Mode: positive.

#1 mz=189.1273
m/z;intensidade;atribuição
67.0550;21;C5H7+
79.0550;20;C6H7+
81.0704;15;C6H9+
91.0548;77;C7H7+ loss of C6H10O
105.0704;57;C8H9+ loss of C5H8O
117.0703;19;C9H9+ loss of C4H8O
119.0858;43;C9H11+ loss of C4H6O
129.0701;39;C10H9+ loss of C3H8O
133.1013;35;C10H13+ loss of C3H4O
143.0856;26;C11H11+ loss of C2H6O
145.1011;37;C11H13+ loss of C2H4O
147.1166;22;C11H15+ loss of C2H2O
171.1169;56;C13H15+ loss of H2O
189.1272;100;C13H17O+ (precursor)
Annotation: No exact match. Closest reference: Dihydrojasmonic Acid, CCCCCC1C(=O)CCC1CC(=O)O ([M+H-2H2O]+ 177.1274), shifted by +12.0000 (+C). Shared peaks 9, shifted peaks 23. Ion formula C13H17O+. Treat the relationship as a lead only. Energy setting: 27.5.

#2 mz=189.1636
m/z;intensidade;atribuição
69.0707;15;C5H9+
81.0705;35;C6H9+
91.0548;29;C7H7+ loss of C7H14
93.0704;18;C7H9+ loss of C7H12
95.0861;51;C7H11+ loss of C7H10
105.0703;91;C8H9+ loss of C6H12
107.0859;23;C8H11+ loss of C6H10
109.1013;14;C8H13+ loss of C6H8
119.0858;100;C9H11+ loss of C5H10
133.1013;99;C10H13+ loss of C4H8
145.1011;16;C11H13+ loss of C3H8
147.1169;56;C11H15+ loss of C3H6
161.1326;22;C12H17+ loss of C2H4
189.1639;98;C14H21+ (precursor)
Annotation: Composition C14H21+; not identified further. Confidence 1.00. Energy setting: 27.5.

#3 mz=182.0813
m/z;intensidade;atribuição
67.0551;26;C5H7+
79.0549;33;C6H7+
81.0706;47;C6H9+
95.0497;63;C6H7O+ loss of C3H5NO2
108.0812;68;C7H10N+ loss of C2H2O3
123.0443;40;C7H7O2+ loss of C2H5NO
125.0600;30;C7H9O2+ loss of C2H3NO
126.0552;34;C6H8NO2+ loss of C3H4O
126.0915;19;C7H12NO+ loss of C2O2
136.0758;100;C8H10NO+ loss of CH2O2
140.0469;16;C7H8O3+•
154.0862;29;C8H12NO2+ loss of CO
164.0706;82;C9H10NO2+ loss of H2O
182.0810;71;C9H12NO3+ (precursor)
Annotation: Likely formula C9H11NO3 ([M+H]+, ion C9H12NO3+). Confidence 0.86. Energy setting: 27.5.

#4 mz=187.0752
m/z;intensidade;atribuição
91.0548;19;C7H7+ loss of C5H4O2
115.0543;8;C9H7+ loss of C3H4O2
116.0624;20;C9H8+•
128.0623;21;C10H8+•
129.0701;21;C10H9+ loss of C2H2O2
131.0492;7;C9H7O+ loss of C3H4O
131.0856;16;C10H11+ loss of C2O2
144.0570;39;C10H8O+•
145.0650;8;C10H9O+ loss of C2H2O
145.1013;8;
156.0568;12;C11H8O+•
159.0806;89;C11H11O+ loss of CO
172.0516;13;C11H8O2+•
187.0754;100;C12H11O2+ (precursor)
Annotation: Composition C12H11O2+; not identified further. Confidence 1.00. Energy setting: 27.5.

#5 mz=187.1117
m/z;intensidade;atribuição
91.0547;4;C7H7+ loss of C6H8O
105.0703;8;C8H9+ loss of C5H6O
117.0701;6;C9H9+ loss of C4H6O
119.0857;16;C9H11+ loss of C4H4O
128.0620;3;
129.0700;17;C10H9+ loss of C3H6O
131.0856;12;C10H11+ loss of C3H4O
143.0856;4;C11H11+ loss of C2H4O
144.0933;26;C11H12+•
145.1014;5;C11H13+ loss of C2H2O
159.0807;5;C11H11O+ loss of C2H4
159.1169;34;C12H15+ loss of CO
172.0882;16;C12H12O+•
187.1117;100;C13H15O+ (precursor)
Annotation: Composition C13H15O+; not identified further. Confidence 0.99. Energy setting: 27.5.

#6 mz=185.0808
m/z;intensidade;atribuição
56.9656;9;
95.0133;11;C5H3O2+ loss of C4H10O2
98.9758;7;
107.0495;16;
108.0528;9;
110.0366;36;C6H6O2+•
111.0445;10;C6H7O2+ loss of C3H6O2
116.9861;7;
125.0599;91;C7H9O2+ loss of C2H4O2
134.9965;7;
139.0390;24;C7H7O3+ loss of C2H6O
153.0546;100;C8H9O3+ loss of CH4O
154.0625;43;C8H10O3+•
185.0806;21;C9H13O4+ (precursor)
Annotation: C9H12O4, seen as [M+H]+. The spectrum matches 3,4,5-Trimethoxyphenol, COc1cc(O)cc(OC)c1OC (MSI level 2). Energy setting: 27.5.

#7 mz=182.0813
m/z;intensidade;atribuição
56.9657;9;
91.0548;7;C7H7+ loss of C2H5NO3
95.0496;4;C6H7O+ loss of C3H5NO2
97.0288;4;
98.9759;7;
108.0812;8;C7H10N+ loss of C2H2O3
116.9862;4;
119.0189;4;
119.0494;8;C8H7O+ loss of CH5NO2
123.0444;9;C7H7O2+ loss of C2H5NO
136.0758;100;C8H10NO+ loss of CH2O2
164.0707;7;C9H10NO2+ loss of H2O
165.0546;4;C9H9O3+ loss of NH3
182.0813;26;C9H12NO3+ (precursor)
Annotation: Likely formula C9H11NO3 ([M+H]+, ion C9H12NO3+). Confidence 0.89. Energy setting: 27.5.
Possible structures for C9H11NO3 [M+H]+ (probability): o-Tyrosine, NC(Cc1ccccc1O)C(=O)O 10% | 3-Hydroxyphenylalanine, NC(Cc1cccc(O)c1)C(=O)O 7% | Tyrosine, NC(Cc1ccc(O)cc1)C(=O)O 3% | none of these 80%

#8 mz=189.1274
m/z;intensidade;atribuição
56.9657;20;
91.0547;14;C7H7+ loss of C6H10O
105.0702;26;C8H9+ loss of C5H8O
107.0495;18;C7H7O+ loss of C6H10
119.0859;29;C9H11+ loss of C4H6O
128.0622;15;C10H8+•
141.0701;17;C11H9+ loss of C2H8O
143.0854;18;C11H11+ loss of C2H6O
145.1010;22;C11H13+ loss of C2H4O
147.1171;17;C11H15+ loss of C2H2O
156.0935;83;C12H12+•
159.1169;20;C12H15+ loss of CH2O
171.1168;93;C13H15+ loss of H2O
189.1273;100;C13H17O+ (precursor)
Annotation: Composition C13H17O+; not identified further. Confidence 1.00. Energy setting: 27.5.

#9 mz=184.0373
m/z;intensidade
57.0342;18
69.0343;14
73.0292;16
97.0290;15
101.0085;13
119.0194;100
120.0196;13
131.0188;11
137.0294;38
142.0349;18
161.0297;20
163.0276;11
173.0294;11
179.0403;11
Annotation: No annotation. Energy setting: 27.5.

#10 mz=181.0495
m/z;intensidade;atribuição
79.0549;20;C6H7+
91.0548;15;C7H7+ loss of C2H2O4
107.0495;29;C7H7O+ loss of C2H2O3
111.0444;16;C6H7O2+ loss of C3H2O2
134.9966;20;
135.0442;57;C8H7O2+ loss of CH2O2
136.0757;15;
137.0233;100;C7H5O3+ loss of C2H4O
139.0391;22;C7H7O3+ loss of C2H2O
145.0284;17;C9H5O2+ loss of 2 H2O
153.0183;36;C7H5O4+ loss of C2H4
163.0391;100;C9H7O3+ loss of H2O
166.0261;35;C8H6O4+•
181.0496;96;C9H9O4+ (precursor)
Annotation: Composition C9H9O4+; not identified further. Confidence 0.99. Energy setting: 27.5.

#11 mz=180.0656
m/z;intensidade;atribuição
74.0244;4;C2H4NO2+
79.0549;20;C6H7+
80.0501;3;
91.0547;5;C7H7+ loss of C2H3NO3
106.0655;45;C7H8N+ loss of C2H2O3
107.0495;20;C7H7O+ loss of C2H3NO2
108.0573;7;
118.0654;8;C8H8N+ loss of CH2O3
134.0601;100;C8H8NO+ loss of CH2O2
135.0442;4;C8H7O2+ loss of CH3NO
136.0758;4;C8H10NO+ loss of CO2
138.0549;4;C7H8NO2+ loss of C2H2O
152.0707;4;C8H10NO2+ loss of CO
180.0653;15;C9H10NO3+ (precursor)
Annotation: Composition C9H10NO3+; not identified further. Confidence 1.00. Energy setting: 27.5.

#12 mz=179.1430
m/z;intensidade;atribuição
81.0706;58;C6H9+ loss of C6H10O
91.0548;44;C7H7+ loss of C5H12O
93.0704;69;C7H9+ loss of C5H10O
95.0861;54;C7H11+ loss of C5H8O
105.0703;76;C8H9+ loss of C4H10O
107.0860;90;C8H11+ loss of C4H8O
109.0652;80;C7H9O+ loss of C5H10
119.0859;45;C9H11+ loss of C3H8O
121.1014;59;C9H13+ loss of C3H6O
123.0443;31;
123.0807;49;C8H11O+ loss of C4H8
133.1013;100;C10H13+ loss of C2H6O
161.1326;62;C12H17+ loss of H2O
179.1430;85;C12H19O+ (precursor)
Annotation: Composition C12H19O+; not identified further. Confidence 1.00. Energy setting: 27.5.

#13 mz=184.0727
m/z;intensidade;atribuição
56.0504;1;C3H6N+
60.0816;20;C3H10N+ protonated trimethylamine
71.0737;12;
86.0970;100;C5H12N+ loss of H3PO4
87.1003;2;
98.9846;21;H4O4P+ loss of C5H11N
101.9501;2;
104.1074;5;C5H14NO+ choline
125.0000;82;C2H6O4P+ loss of C3H9N
137.9715;2;
143.0104;2;
166.0268;1;
184.0734;73;C5H15NO4P+ (precursor)
Annotation: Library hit: Phosphocholine; C5H15NO4P; [M]+; C[N+](C)(C)CCOP(=O)(O)O. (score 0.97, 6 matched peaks). Energy setting: 27.5.

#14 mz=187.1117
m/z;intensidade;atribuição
91.0549;4;C7H7+ loss of C6H8O
105.0703;7;C8H9+ loss of C5H6O
117.0702;5;C9H9+ loss of C4H6O
119.0858;13;C9H11+ loss of C4H4O
128.0621;4;C10H8+•
129.0700;18;C10H9+ loss of C3H6O
131.0857;10;C10H11+ loss of C3H4O
144.0571;3;C10H8O+•
144.0934;23;C11H12+•
159.0807;11;C11H11O+ loss of C2H4
159.1169;31;C12H15+ loss of CO
169.1010;2;C13H13+ loss of H2O
172.0883;13;C12H12O+•
187.1117;100;C13H15O+ (precursor)
Annotation: Composition C13H15O+; not identified further. Confidence 0.99. Energy setting: 27.5.

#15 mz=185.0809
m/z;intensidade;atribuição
93.0704;6;
95.0132;11;C5H3O2+ loss of C4H10O2
110.0366;35;C6H6O2+•
111.0446;13;C6H7O2+ loss of C3H6O2
116.9861;7;
125.0599;94;C7H9O2+ loss of C2H4O2
127.0393;8;C6H7O3+ loss of C3H6O
134.9967;6;
139.0390;23;C7H7O3+ loss of C2H6O
153.0188;8;
153.0546;100;C8H9O3+ loss of CH4O
154.0625;42;C8H10O3+•
170.0571;7;
185.0811;21;C9H13O4+ (precursor)
Annotation: [M+H]+, C9H12O4, COc1cc(O)cc(OC)c1OC, 3,4,5-Trimethoxyphenol [level 2]. Energy setting: 27.5.

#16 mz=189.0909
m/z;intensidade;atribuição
85.0290;22;C4H5O2+
91.0548;26;C7H7+ loss of C5H6O2
105.0703;11;C8H9+ loss of C4H4O2
121.0651;12;C8H9O+ loss of C4H4O
128.0622;19;C10H8+•
129.0700;45;C10H9+ loss of C2H4O2
133.0284;13;C8H5O2+ loss of C4H8
146.0727;17;C10H10O+•
148.0518;100;C9H8O2+•
157.0648;22;C11H9O+ loss of CH4O
161.0597;30;C10H9O2+ loss of C2H4
161.0961;34;C11H13O+ loss of CO
174.0676;16;C11H10O2+•
189.0910;36;C12H13O2+ (precursor)
Annotation: Composition C12H13O2+; not identified further. Confidence 1.00. Energy setting: 27.5.

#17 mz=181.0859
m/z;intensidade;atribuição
79.0549;6;C6H7+
91.0548;12;C7H7+ loss of C3H6O3
93.0704;5;C7H9+ loss of C3H4O3
95.0497;9;C6H7O+ loss of C4H6O2
107.0496;5;C7H7O+ loss of C3H6O2
116.9862;7;
123.0443;6;C7H7O2+ loss of C3H6O
134.9966;8;
137.0597;17;C8H9O2+ loss of C2H4O
138.0678;7;C8H10O2+•
148.0519;55;C9H8O2+•
151.0388;6;C8H7O3+ loss of C2H6
163.0390;6;
181.0859;100;C10H13O3+ (precursor)
Annotation: Composition C10H13O3+; not identified further. Confidence 1.00. Energy setting: 27.5.
Possible structures for C10H14O4 [M+H-H2O]+ (probability): 3,4,5-Trimethoxybenzyl alcohol, COc1cc(CO)cc(OC)c1OC 16% | none of these 84%

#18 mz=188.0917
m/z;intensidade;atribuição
56.9656;68;
70.0659;46;C4H8N+
79.0549;45;C6H7+
82.0658;42;C5H8N+
84.0814;53;C5H10N+
95.0497;67;C6H7O+ loss of C2H7NO3
100.0761;38;C5H10NO+ loss of C3H4O3
107.0496;50;C7H7O+ loss of CH7NO3
123.0443;55;C7H7O2+ loss of CH7NO2
124.0760;44;C7H10NO+ loss of CH2O2 + H2O
125.0598;41;C7H9O2+ loss of CH5NO2
153.0546;100;C8H9O3+ loss of H2O + NH3
170.0810;45;C8H12NO3+ loss of H2O
188.0918;60;C8H14NO4+ (precursor)
Annotation: Composition C8H14NO4+; not identified further. Confidence 0.98. Energy setting: 27.5.

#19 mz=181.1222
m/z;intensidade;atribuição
57.0707;24;C4H9+
79.0549;10;C6H7+
83.0498;57;C5H7O+ loss of C6H10O
93.0705;12;C7H9+ loss of C4H8O2
95.0497;17;C6H7O+ loss of C5H10O
97.0653;25;C6H9O+ loss of C5H8O
107.0859;13;C8H11+ loss of C3H6O2
116.9863;13;
121.1015;15;C9H13+ loss of C2H4O2
125.0599;62;C7H9O2+ loss of C4H8
134.9967;20;
145.1012;14;C11H13+ loss of 2 H2O
163.1118;100;C11H15O+ loss of H2O
181.1222;23;C11H17O2+ (precursor)
Annotation: Likely formula C11H16O2 ([M+H]+, ion C11H17O2+). Confidence 0.96. Energy setting: 27.5.

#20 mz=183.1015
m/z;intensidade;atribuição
55.0187;11;C3H3O+
55.0551;12;C4H7+
67.0551;16;C5H7+
95.0496;44;C6H7O+ loss of C4H8O2
95.0861;9;C7H11+ loss of C3H4O3
98.9846;13;
105.0340;10;C7H5O+ loss of C3H10O2
105.0702;9;C8H9+ loss of C2H6O3
111.0444;32;C6H7O2+ loss of C4H8O
113.0236;8;C5H5O3+ loss of C5H10
123.0443;100;C7H7O2+ loss of C3H8O
137.0598;21;C8H9O2+ loss of C2H6O
140.0468;8;
147.0804;8;C10H11O+ loss of 2 H2O
Annotation: Likely formula C10H14O3 ([M+H]+, ion C10H15O3+). Confidence 0.89. Energy setting: 27.5.

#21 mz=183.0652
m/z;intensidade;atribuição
53.0395;12;C4H5+
55.0187;4;C3H3O+
65.0394;5;C5H5+
67.0550;8;C5H7+
95.0497;100;C6H7O+ loss of C3H4O3
98.9846;5;
105.0340;4;
105.0451;4;
123.0443;69;C7H7O2+ loss of C2H4O2
124.0760;9;
125.0236;5;C6H5O3+ loss of C3H6O
140.0468;27;C7H8O3+•
155.0703;14;C8H11O3+ loss of CO
183.0661;3;C9H11O4+ (precursor)
Annotation: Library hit: Syringaldehyde; C9H10O4; [M+H]+; COc1cc(C=O)cc(OC)c1O. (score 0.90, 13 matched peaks). Energy setting: 27.5.

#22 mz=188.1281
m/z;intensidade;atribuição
55.0187;17;C3H3O+
56.9656;21;
74.0608;50;C3H8NO+
82.0658;92;C5H8N+
83.0498;44;C5H7O+
94.0657;20;C6H8N+ loss of C3H10O3
96.0813;28;C6H10N+ loss of C3H8O3
97.0653;41;C6H9O+ loss of C3H9NO2
110.0604;37;C6H8NO+ loss of C3H10O2
124.0758;33;C7H10NO+ loss of C2H8O2
124.1123;29;C8H14N+ loss of CH2O2 + H2O
152.0708;23;
152.1070;100;C9H14NO+ loss of 2 H2O
170.1177;29;C9H16NO2+ loss of H2O
Annotation: Composition C9H18NO3+; not identified further. Confidence 0.97. Energy setting: 27.5.

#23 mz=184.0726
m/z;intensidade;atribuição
60.0816;19;C3H10N+ protonated trimethylamine
71.0738;12;
86.0971;100;C5H12N+ loss of H3PO4
98.9846;24;H4O4P+ loss of C5H11N
101.9504;14;
104.1077;6;C5H14NO+ choline
106.0372;4;
119.9607;12;
125.0000;77;C2H6O4P+ loss of C3H9N
137.9711;21;
138.9892;4;
155.9815;10;
160.9868;4;
184.0735;73;C5H15NO4P+ (precursor)
Annotation: C5H15NO4P, seen as [M]+; assigned to Phosphocholine, C[N+](C)(C)CCOP(=O)([O-])O. Confidence 0.95. Energy setting: 27.5.
Possible structures for C5H14NO4P [M]+ (probability): Phosphocholine, C[N+](C)(C)CCOP(=O)([O-])O 95% | none of these 5%

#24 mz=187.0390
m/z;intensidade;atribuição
57.0707;1;
81.0339;1;
103.0547;1;
105.0701;1;
115.0545;35;C9H7+ loss of C2O3
131.0493;48;C9H7O+ loss of C2O2
131.0857;2;
132.0527;1;
143.0492;21;C10H7O+ loss of CO2
145.1012;4;
159.0441;4;C10H7O2+ loss of CO
159.0809;1;
159.1168;1;
187.0390;100;C11H7O3+ (precursor)
Annotation: Likely formula C11H6O3 ([M+H]+, ion C11H7O3+). Confidence 0.98. Energy setting: 27.5.
Possible structures for C11H6O3 [M+H]+ (probability): pyrano[3,2-b][1]benzofuran-2-one, O=c1ccc2oc3ccccc3c2o1 18% | Psoralen, O=c1ccc2cc3ccoc3cc2o1 14% | furo[2,3-g]chromen-2-one, O=c1cc2cc3occcc3cc2o1 5% | Bakuchicin, O=c1ccc2c(ccc3ccoc32)o1 5% | angelicin, O=c1ccc2ccc3occc3c2o1 4% | none of these 54%

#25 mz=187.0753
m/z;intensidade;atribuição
91.0548;19;C7H7+ loss of C5H4O2
115.0544;9;C9H7+ loss of C3H4O2
116.0623;23;C9H8+•
128.0622;25;C10H8+•
129.0701;23;C10H9+ loss of C2H2O2
131.0492;9;C9H7O+ loss of C3H4O
131.0856;12;C10H11+ loss of C2O2
144.0570;43;C10H8O+•
145.0651;8;C10H9O+ loss of C2H2O
155.0605;5;
156.0569;14;C11H8O+•
159.0805;100;C11H11O+ loss of CO
172.0518;14;C11H8O2+•
187.0754;100;C12H11O2+ (precursor)
Annotation: Composition C12H11O2+; not identified further. Confidence 1.00. Energy setting: 27.5.

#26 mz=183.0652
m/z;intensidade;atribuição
53.0395;11;C4H5+
65.0394;5;C5H5+
67.0551;10;C5H7+
85.0290;4;
95.0497;100;C6H7O+ loss of C3H4O3
98.9847;5;
105.0339;4;
105.0450;5;
113.0237;3;
123.0443;63;C7H7O2+ loss of C2H4O2
125.0236;6;C6H5O3+ loss of C3H6O
140.0468;29;C7H8O3+•
155.0703;12;C8H11O3+ loss of CO
183.0654;3;C9H11O4+ (precursor)
Annotation: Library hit: Syringaldehyde; C9H10O4; [M+H]+; COc1cc(C=O)cc(OC)c1O. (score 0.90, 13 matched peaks). Energy setting: 27.5.

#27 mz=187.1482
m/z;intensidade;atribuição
69.9346;11;
79.0549;11;C6H7+
81.0706;20;C6H9+
91.0549;23;C7H7+ loss of C7H12
93.0704;22;C7H9+ loss of C7H10
105.0703;36;C8H9+ loss of C6H10
107.0859;14;C8H11+ loss of C6H8
117.0702;27;C9H9+ loss of C5H10
119.0857;18;C9H11+ loss of C5H8
130.0782;11;C10H10+•
131.0857;78;C10H11+ loss of C4H8
145.1012;88;C11H13+ loss of C3H6
159.1169;40;C12H15+ loss of C2H4
187.1482;100;C14H19+ (precursor)
Annotation: Composition C14H19+; not identified further. Confidence 1.00. Energy setting: 27.5.

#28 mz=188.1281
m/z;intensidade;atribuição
56.9656;26;
74.0608;52;C3H8NO+
82.0658;99;C5H8N+
83.0498;51;C5H7O+
94.0656;22;C6H8N+ loss of C3H10O3
96.0813;30;C6H10N+ loss of C3H8O3
97.0653;41;C6H9O+ loss of C3H9NO2
110.0604;46;C6H8NO+ loss of C3H10O2
124.0760;45;C7H10NO+ loss of C2H8O2
124.1122;30;C8H14N+ loss of CH2O2 + H2O
152.0708;33;
152.1070;100;C9H14NO+ loss of 2 H2O
153.0548;25;
170.1176;23;C9H16NO2+ loss of H2O
Annotation: Composition C9H18NO3+; not identified further. Confidence 0.97. Energy setting: 27.5.

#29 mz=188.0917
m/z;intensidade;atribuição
55.0187;38;C3H3O+
79.0549;8;C6H7+
82.0658;31;C5H8N+
84.0451;6;C4H6NO+
96.0813;45;C6H10N+ loss of C2H4O4
107.0496;7;C7H7O+ loss of CH7NO3
110.0604;100;C6H8NO+ loss of C2H6O3
124.0759;70;C7H10NO+ loss of CH2O2 + H2O
128.0709;10;C6H10NO2+ loss of C2H4O2
142.0863;17;C7H12NO2+ loss of CH2O2
152.0706;62;C8H10NO2+ loss of 2 H2O
153.0547;4;C8H9O3+ loss of H2O + NH3
170.0813;19;C8H12NO3+ loss of H2O
188.0917;7;C8H14NO4+ (precursor)
Annotation: Likely formula C8H13NO4 ([M+H]+, ion C8H14NO4+). Confidence 0.73. Energy setting: 27.5.
Possible structures for C8H13NO4 [M+H]+ (probability): N=C(CCCC(=O)O)CCC(=O)O (in silico) 11% | none of these 89%

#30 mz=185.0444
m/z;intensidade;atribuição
56.9657;23;
67.0551;11;C5H7+
68.9979;6;
79.0185;10;
95.0497;14;C6H7O+ loss of C2H2O4
107.0132;37;
123.0443;43;C7H7O2+ loss of CH2O3
125.0235;36;C6H5O3+ loss of C2H4O2
126.0314;60;C6H6O3+•
139.0390;14;
150.0316;8;
151.0390;16;
153.0183;100;C7H5O4+ loss of CH4O
171.0289;22;C7H7O5+ loss of CH2
Annotation: [M+H]+ of C8H8O5. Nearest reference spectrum Methylgallate, COC(=O)c1cc(O)c(O)c(O)c1; the fit is partial, so an isomer is as likely. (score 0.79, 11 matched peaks). Energy setting: 27.5.

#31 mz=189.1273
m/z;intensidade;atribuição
91.0548;15;C7H7+ loss of C6H10O
105.0702;20;C8H9+ loss of C5H8O
119.0858;26;C9H11+ loss of C4H6O
128.0623;13;C10H8+•
129.0703;15;C10H9+ loss of C3H8O
141.0698;12;C11H9+ loss of C2H8O
143.0856;15;C11H11+ loss of C2H6O
145.1013;23;C11H13+ loss of C2H4O
147.1170;20;C11H15+ loss of C2H2O
156.0936;82;C12H12+•
159.1171;20;C12H15+ loss of CH2O
171.1169;92;C13H15+ loss of H2O
174.1038;12;C12H14O+•
189.1274;100;C13H17O+ (precursor)
Annotation: Composition C13H17O+; not identified further. Confidence 1.00. Energy setting: 27.5.

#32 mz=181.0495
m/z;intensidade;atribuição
79.0549;8;C6H7+
91.0548;20;C7H7+ loss of C2H2O4
93.0704;16;C7H9+ loss of C2O4
95.0497;12;C6H7O+ loss of C3H2O3
107.0496;14;C7H7O+ loss of C2H2O3
121.0650;16;
134.9966;11;
135.0442;20;C8H7O2+ loss of CH2O2
137.0234;100;C7H5O3+ loss of C2H4O
153.0182;30;C7H5O4+ loss of C2H4
163.0391;34;C9H7O3+ loss of H2O
166.0262;35;C8H6O4+•
166.0626;9;
181.0496;80;C9H9O4+ (precursor)
Annotation: Composition C9H9O4+; not identified further. Confidence 0.99. Energy setting: 27.5.

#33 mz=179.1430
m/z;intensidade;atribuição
55.0551;29;C4H7+
67.0550;100;C5H7+
79.0549;66;C6H7+
81.0342;21;C5H5O+ loss of C7H14
81.0706;90;C6H9+ loss of C6H10O
83.0498;30;C5H7O+ loss of C7H12
91.0548;62;C7H7+ loss of C5H12O
93.0704;45;C7H9+ loss of C5H10O
95.0861;69;C7H11+ loss of C5H8O
97.0653;30;C6H9O+ loss of C6H10
105.0702;33;C8H9+ loss of C4H10O
119.0858;34;C9H11+ loss of C3H8O
133.1012;20;C10H13+ loss of C2H6O
179.1430;35;C12H19O+ (precursor)
Annotation: Composition C12H19O+; not identified further. Confidence 1.00. Energy setting: 27.5.

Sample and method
Source given for the study: Indigofera bungeana
Mass spectrometer: Q Exactive
Dataset: Reference metabolome of Indigofera bungeana, several tissues, redundant spectra removed
